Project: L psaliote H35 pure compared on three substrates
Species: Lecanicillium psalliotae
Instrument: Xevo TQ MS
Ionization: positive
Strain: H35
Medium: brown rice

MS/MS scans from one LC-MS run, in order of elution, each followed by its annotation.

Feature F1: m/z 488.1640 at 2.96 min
strong (>30%): 135.043 [C8H7O2+] 140.071 229.063 292.116 327.116 330.073 356.172 [C18H23F3N2O2+•] 452.145 [C21H21F3N3O5+ (2 H2O lost)] 462.199 470.157 [C21H23F3N3O6+ (H2O lost)]
-> C21H25F3N3O7+ fits the precursor and fragments; [M+H]+ of C21H24F3N3O7. Structure not assigned.

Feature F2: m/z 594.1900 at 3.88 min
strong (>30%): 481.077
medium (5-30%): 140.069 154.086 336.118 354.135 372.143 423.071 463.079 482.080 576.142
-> C32H23F3N7O2+ fits the precursor and fragments; [M+H]+ of C32H22F3N7O2. Structure not assigned.

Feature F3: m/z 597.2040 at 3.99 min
strong (>30%): 154.087 182.118 [C10H16NO2+] 216.118 [C14H15FN+] 325.073 339.089 383.216 411.064 [C18H14F3N2O4S+] 454.082 [C23H16F2N2O4S+•] 581.211 582.161
-> Best formula C32H31F3N2O4S as [M+H]+; not identified further.

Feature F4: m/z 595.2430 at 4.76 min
strong (>30%): 170.079 [C6H11F3NO+] 325.069 351.089 379.085 [C21H14FNO5+•] 425.086 [C23H14F3NO4+•]
medium (5-30%): 180.067 [C6H11FNO4+] 329.101 [C16H16F3O4+] 337.070 [C17H12F3O4+] 395.075 [C22H12F3NO3+•] 566.202 [C31H29F3N2O5+•]
-> C33H34F3N2O5+ fits the precursor and fragments; [M+H]+ of C33H33F3N2O5. Structure not assigned.

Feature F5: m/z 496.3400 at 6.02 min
strong (>30%): 184.073 [C5H15NO4P+] 480.367 496.339 [C24H51NO7P+ precursor]
medium (5-30%): 86.097 [C5H12N+] 104.107 [C5H14NO+] 125.001 [C2H6O4P+] 236.148 478.328 [C24H49NO6P+ (H2O lost)] 479.330 481.369
-> LPC 16:0, C24H50NO7P, [M+H]+; lysophosphatidylcholine by its class-specific fragments.
